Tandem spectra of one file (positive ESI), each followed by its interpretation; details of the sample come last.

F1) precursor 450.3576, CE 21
60.0808  100 (C3H10N+)
450.3575  13 (C27H48NO4+ precursor)
391.2846  7 (C24H39O4+ (loss of C3H9N))
149.0236  4
Interpretation: Composition C27H48NO4+; not identified further. Elutes at 20.4 min.

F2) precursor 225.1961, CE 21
225.1961  100 (C13H25N2O+ precursor)
102.1277  7 (C6H16N+ (loss of C7H9NO))
100.1120  5 (C6H14N+ (piece *NC1CCCCC1))
88.1121  1 (C5H14N+ (loss of C8H11NO))
102.0314  1
Interpretation: Best structure, with high confidence: Dicyclohexylurea, O=C(NC1CCCCC1)NC1CCCCC1 (C13H24N2O, [M+H]+). Class: Organic carbonic acids and derivatives. Elutes at 20.5 min.
Candidates for C13H24N2O [M+H]+, with the chance of each: 92% Dicyclohexylurea, O=C(NC1CCCCC1)NC1CCCCC1; 8% other

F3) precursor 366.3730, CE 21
366.3729  100 (C24H48NO+ precursor)
284.2945  7 (C18H38NO+ (loss of C6H10))
78.9532  1
131.0485  1
237.1003  1
Interpretation: Composition C24H48NO+; not identified further. Elutes at 20.2 min.

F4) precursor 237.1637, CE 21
237.1637  100 (C18H21+ precursor)
131.0854  38 (C10H11+ (loss of C8H10))
222.1405  4
107.0856  3 (C8H11+ (loss of C10H10))
77.9408  2
228.2016  2
128.1707  2
Interpretation: Composition C18H21+; not identified further. Elutes at 20.3 min.

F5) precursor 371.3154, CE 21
129.0546  100 (C6H9O3+)
147.0653  63 (C6H11O4+)
111.0442  53 (C6H7O2+)
371.3157  36 (C22H43O4+ precursor)
355.0692  30
241.1784  16
259.1908  16 (C14H27O4+ (loss of C8H16))
196.1647  14
323.9029  14
140.1432  14
119.8343  13
107.8445  12
Interpretation: Ion C22H43O4+, likely [M+H]+ of C22H42O4; structure open. Class: Fatty Acyls. Elutes at 19.9 min.
Candidates for C22H42O4 [M+H]+, with the chance of each: 30% Di(2-ethylhexyl) adipate, CCCCC(CC)COC(=O)CCCCC(=O)OCC(CC)CCCC; 5% bis(2,2,4-trimethylpentyl) hexanedioate, CC(C)CC(C)(C)COC(=O)CCCCC(=O)OCC(C)(C)CC(C)C; 4% Dioctyl adipate, CCCCCCCCOC(=O)CCCCC(=O)OCCCCCCCC; 61% other

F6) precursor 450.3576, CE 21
60.0808  100 (C3H10N+)
450.3569  12 (C27H48NO4+ precursor)
391.2850  5 (C24H39O4+ (loss of C3H9N))
149.0232  5 (C8H5O3+)
Interpretation: Composition C27H48NO4+; not identified further. Elutes at 20.1 min.

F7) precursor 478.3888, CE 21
88.1120  100 (C5H14N+)
478.3885  9 (C29H52NO4+ precursor)
Interpretation: Ion formula probably C29H52NO4+. Elutes at 20.5 min.

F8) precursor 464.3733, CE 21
74.0964  100 (C4H12N+)
464.3724  10 (C28H50NO4+ precursor)
57.0700  3
Interpretation: Ion formula probably C28H50NO4+. Elutes at 20.3 min.

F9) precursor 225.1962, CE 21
225.1961  100 (C13H25N2O+ precursor)
102.1277  7 (C6H16N+ (loss of C7H9NO))
100.1120  6 (C6H14N+ (piece *NC1CCCCC1))
88.1121  1 (C5H14N+ (loss of C8H11NO))
214.0095  1
101.0404  1
Interpretation: Best structure, with high confidence: Dicyclohexylurea, O=C(NC1CCCCC1)NC1CCCCC1 (C13H24N2O, [M+H]+). Class: Organic carbonic acids and derivatives. Elutes at 19.9 min.
Candidates for C13H24N2O [M+H]+, with the chance of each: 92% Dicyclohexylurea, O=C(NC1CCCCC1)NC1CCCCC1; 8% other

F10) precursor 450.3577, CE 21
60.0808  100 (C3H10N+)
450.3573  13 (C27H48NO4+ precursor)
149.0236  5 (C8H5O3+)
391.2826  5
Interpretation: Composition C27H48NO4+; not identified further. Elutes at 20.0 min.

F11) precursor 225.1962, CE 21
225.1961  100 (C13H25N2O+ precursor)
100.1120  7 (C6H14N+ (piece *NC1CCCCC1))
102.1277  6 (C6H16N+ (loss of C7H9NO))
88.1120  1 (C5H14N+ (loss of C8H11NO))
207.1853  1 (C13H23N2+ (loss of H2O))
114.0880  1
Interpretation: Best structure, with high confidence: Dicyclohexylurea, O=C(NC1CCCCC1)NC1CCCCC1 (C13H24N2O, [M+H]+). Class: Organic carbonic acids and derivatives. Elutes at 20.4 min.
Candidates for C13H24N2O [M+H]+, with the chance of each: 92% Dicyclohexylurea, O=C(NC1CCCCC1)NC1CCCCC1; 8% other

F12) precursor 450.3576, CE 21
60.0808  100 (C3H10N+)
450.3576  13 (C27H48NO4+ precursor)
391.2842  5 (C24H39O4+ (loss of C3H9N))
149.0231  4 (C8H5O3+)
Interpretation: Composition C27H48NO4+; not identified further. Elutes at 20.5 min.

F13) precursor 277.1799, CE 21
277.1798  100 (C17H25O3+ precursor)
235.1694  38 (C15H23O2+ (loss of C2H2O))
221.1169  17 (C13H17O3+ (loss of C4H8))
53.0164  7
112.9970  6
86.9588  6
145.9545  5
92.8643  5
Interpretation: Composition C17H25O3+; not identified further. Elutes at 20.5 min.

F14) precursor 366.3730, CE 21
366.3730  100 (C24H48NO+ precursor)
284.2949  8 (C18H38NO+ (loss of C6H10))
184.1170  1
360.9056  1
110.8475  1
110.8427  1
Interpretation: Composition C24H48NO+; not identified further. Elutes at 19.9 min.
Candidates for C24H47NO [M+H]+, with the chance of each: 8% N-cyclohexyloctadecanamide, CCCCCCCCCCCCCCCCCC(=O)NC1CCCCC1; 3% N-(3-ethylcyclobutyl)octadecanamide, CCCCCCCCCCCCCCCCCC(=O)NC1CC(CC)C1; 89% other

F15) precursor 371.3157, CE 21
129.0545  100 (C6H9O3+)
147.0652  48 (C6H11O4+)
111.0441  42 (C6H7O2+)
371.3150  32 (C22H43O4+ precursor)
259.1907  30 (C14H27O4+ (loss of C8H16))
355.0702  29
101.0595  22 (C5H9O2+)
285.0080  16
136.8925  16
85.0472  14
88.0689  14
88.9926  12
106.0040  12
Interpretation: Ion C22H43O4+, likely [M+H]+ of C22H42O4; structure open. Class: Fatty Acyls. Elutes at 20.5 min.
Candidates for C22H42O4 [M+H]+, with the chance of each: 30% Di(2-ethylhexyl) adipate, CCCCC(CC)COC(=O)CCCCC(=O)OCC(CC)CCCC; 5% bis(2,2,4-trimethylpentyl) hexanedioate, CC(C)CC(C)(C)COC(=O)CCCCC(=O)OCC(C)(C)CC(C)C; 4% Dioctyl adipate, CCCCCCCCOC(=O)CCCCC(=O)OCCCCCCCC; 61% other

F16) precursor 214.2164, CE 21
214.2165  100 (C13H28NO+ precursor)
154.1589  32 (C10H20N+ (loss of C3H8O))
158.0272  4
141.0002  2
172.9897  1
58.8931  1
144.0903  1
208.8366  1
Interpretation: Ion C13H28NO+, likely [M+H]+ of C13H27NO; structure open. Elutes at 20.4 min.

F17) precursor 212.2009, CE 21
212.2010  100 (C13H26NO+ precursor)
152.1436  10 (C10H18N+ (loss of C3H8O))
140.1436  4 (C9H18N+ (loss of C4H8O))
112.1122  4 (C7H14N+ (loss of C6H12O))
86.0964  3 (C5H12N+ (loss of C8H14O))
72.0807  3 (C4H10N+ (loss of C9H16O))
170.1539  2 (C10H20NO+ (loss of C3H6))
70.0651  2 (C4H8N+ (loss of C9H18O))
84.0809  2 (C5H10N+ (loss of C8H16O))
88.1121  1 (C5H14N+ (loss of C8H12O))
84.1103  1
169.9181  1
135.9226  1
191.7990  1
Interpretation: Composition C13H26NO+; not identified further. Elutes at 20.4 min.

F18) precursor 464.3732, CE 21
74.0964  100 (C4H12N+)
464.3734  8 (C28H50NO4+ precursor)
Interpretation: Ion formula probably C28H50NO4+. Elutes at 20.1 min.

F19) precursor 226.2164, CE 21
226.2166  100 (C14H28NO+ precursor)
126.1279  6 (C8H16N+ (loss of C6H12O))
86.0965  4 (C5H12N+ (loss of C9H16O))
166.1592  4 (C11H20N+ (loss of C3H8O))
100.1122  3 (C6H14N+ (loss of C8H14O))
102.1277  3 (C6H16N+ (loss of C8H12O))
184.1699  3 (C11H22NO+ (loss of C3H6))
115.0480  2
Interpretation: Ion formula probably C14H28NO+. Elutes at 20.1 min.

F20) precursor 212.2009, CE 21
212.2008  100 (C13H26NO+ precursor)
152.1433  9 (C10H18N+ (loss of C3H8O))
140.1432  5 (C9H18N+ (loss of C4H8O))
170.1539  5 (C10H20NO+ (loss of C3H6))
72.0809  5 (C4H10N+ (loss of C9H16O))
112.1122  4 (C7H14N+ (loss of C6H12O))
86.0965  4 (C5H12N+ (loss of C8H14O))
70.0651  3 (C4H8N+ (loss of C9H18O))
100.1121  2 (C6H14N+ (loss of C7H12O))
84.0807  2 (C5H10N+ (loss of C8H16O))
123.1169  1 (C9H15+ (loss of C4H11NO))
58.0652  1 (C3H8N+ (loss of C10H18O))
149.9117  1
88.1121  1 (C5H14N+ (loss of C8H12O))
Interpretation: Composition C13H26NO+; not identified further. Elutes at 20.0 min.

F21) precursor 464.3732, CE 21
74.0964  100 (C4H12N+)
464.3740  9 (C28H50NO4+ precursor)
Interpretation: Ion formula probably C28H50NO4+. Elutes at 20.4 min.

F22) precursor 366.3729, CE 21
366.3729  100 (C24H48NO+ precursor)
284.2950  8 (C18H38NO+ (loss of C6H10))
82.9982  1
183.9162  1
Interpretation: Composition C24H48NO+; not identified further. Elutes at 20.0 min.
Candidates for C24H47NO [M+H]+, with the chance of each: 14% N-cyclohexyloctadecanamide, CCCCCCCCCCCCCCCCCC(=O)NC1CCCCC1; 86% other

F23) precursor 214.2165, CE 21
214.2166  100 (C13H28NO+ precursor)
154.1591  31 (C10H20N+ (loss of C3H8O))
158.0273  4
141.0001  2
168.8593  1
133.9427  1
68.8933  1
78.0154  1
Interpretation: Composition C13H28NO+; not identified further. Elutes at 20.1 min.

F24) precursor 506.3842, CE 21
116.1070  100 (C6H14NO+)
269.8071  53
297.2433  48 (C18H33O3+)
66.0280  45
489.7610  45
Interpretation: Composition C30H52NO5+; not identified further. Class: Steroids and steroid derivatives. Elutes at 20.4 min.
Candidates for C30H48O5 [M+NH4]+, with the chance of each: 23% Asiatic Acid, CC1CCC2(C(=O)O)CCC3(C)C(=CCC4C5(C)CC(O)C(O)C(C)(CO)C5CCC43C)C2C1C; 77% other

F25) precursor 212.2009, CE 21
212.2008  100 (C13H26NO+ precursor)
152.1433  10 (C10H18N+ (loss of C3H8O))
140.1435  5 (C9H18N+ (loss of C4H8O))
112.1121  5 (C7H14N+ (loss of C6H12O))
72.0807  4 (C4H10N+ (loss of C9H16O))
86.0965  4 (C5H12N+ (loss of C8H14O))
170.1538  4 (C10H20NO+ (loss of C3H6))
70.0651  3 (C4H8N+ (loss of C9H18O))
100.1121  2 (C6H14N+ (loss of C7H12O))
84.0809  2 (C5H10N+ (loss of C8H16O))
72.9779  1
90.9632  1
58.0651  1 (C3H8N+ (loss of C10H18O))
Interpretation: Composition C13H26NO+; not identified further. Elutes at 20.2 min.

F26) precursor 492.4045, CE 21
102.1277  100 (C6H16N+)
492.4046  10 (C30H54NO4+ precursor)
85.1013  6 (C6H13+)
Interpretation: Ion formula probably C30H54NO4+. Elutes at 20.1 min.

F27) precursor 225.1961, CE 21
225.1961  100 (C13H25N2O+ precursor)
102.1277  7 (C6H16N+ (loss of C7H9NO))
100.1121  5 (C6H14N+ (piece *NC1CCCCC1))
88.1122  1 (C5H14N+ (loss of C8H11NO))
Interpretation: Best structure, with high confidence: Dicyclohexylurea, O=C(NC1CCCCC1)NC1CCCCC1 (C13H24N2O, [M+H]+). Elutes at 20.1 min.
Candidates for C13H24N2O [M+H]+, with the chance of each: 92% Dicyclohexylurea, O=C(NC1CCCCC1)NC1CCCCC1; 8% other

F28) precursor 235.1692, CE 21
235.1691  100 (C15H23O2+ precursor)
179.1065  3 (C11H15O2+ (loss of C4H8))
62.0186  1
189.1568  1
Interpretation: Composition C15H23O2+; not identified further. Elutes at 20.4 min.

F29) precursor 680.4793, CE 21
88.1122  100
663.4525  36 (C42H64O4P+ (loss of NH3))
405.8243  27
308.7625  26
88.0109  25
329.7237  24
Interpretation: Composition C42H67NO4P+; not identified further. Another ion of the same compound would help confirm this. Elutes at 20.0 min.

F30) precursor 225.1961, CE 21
225.1961  100 (C13H25N2O+ precursor)
102.1277  7 (C6H16N+ (loss of C7H9NO))
100.1120  6 (C6H14N+ (piece *NC1CCCCC1))
88.1119  1 (C5H14N+ (loss of C8H11NO))
120.8687  1
Interpretation: Best structure, with high confidence: Dicyclohexylurea, O=C(NC1CCCCC1)NC1CCCCC1 (C13H24N2O, [M+H]+). Elutes at 20.2 min.
Candidates for C13H24N2O [M+H]+, with the chance of each: 92% Dicyclohexylurea, O=C(NC1CCCCC1)NC1CCCCC1; 8% other

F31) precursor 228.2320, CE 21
228.2321  100 (C14H30NO+ precursor)
168.1746  23 (C11H22N+ (loss of C3H8O))
203.0694  3
203.7756  3
Interpretation: Composition C14H30NO+; not identified further. Elutes at 20.0 min.

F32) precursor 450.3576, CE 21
60.0808  100 (C3H10N+)
450.3574  16 (C27H48NO4+ precursor)
391.2838  6 (C24H39O4+ (loss of C3H9N))
149.0235  5 (C8H5O3+)
Interpretation: Composition C27H48NO4+; not identified further. Elutes at 20.2 min.

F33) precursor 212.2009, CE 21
212.2008  100 (C13H26NO+ precursor)
152.1434  8 (C10H18N+ (loss of C3H8O))
112.1122  4 (C7H14N+ (loss of C6H12O))
140.1433  4 (C9H18N+ (loss of C4H8O))
72.0808  3 (C4H10N+ (loss of C9H16O))
86.0963  2 (C5H12N+ (loss of C8H14O))
70.0651  2 (C4H8N+ (loss of C9H18O))
170.1540  2 (C10H20NO+ (loss of C3H6))
100.1119  2 (C6H14N+ (loss of C7H12O))
84.0807  1 (C5H10N+ (loss of C8H16O))
202.0653  1
129.0915  1
56.9614  1
133.9668  1
Interpretation: Composition C13H26NO+; not identified further. Elutes at 20.1 min.

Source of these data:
Organism: Homo sapiens; human cytomegalovirus
Mass spectrometer: Thermo Orbitrap Exploris 240
Preparation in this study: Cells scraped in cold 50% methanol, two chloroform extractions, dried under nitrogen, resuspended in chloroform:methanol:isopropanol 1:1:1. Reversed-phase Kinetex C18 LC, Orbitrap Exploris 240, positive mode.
Time: 72 hours post infection
Treatment: HCMV infection with vehicle (water)
Material: cultured primary fibroblast cells
Method: positive mode, reversed phase C18
Strain: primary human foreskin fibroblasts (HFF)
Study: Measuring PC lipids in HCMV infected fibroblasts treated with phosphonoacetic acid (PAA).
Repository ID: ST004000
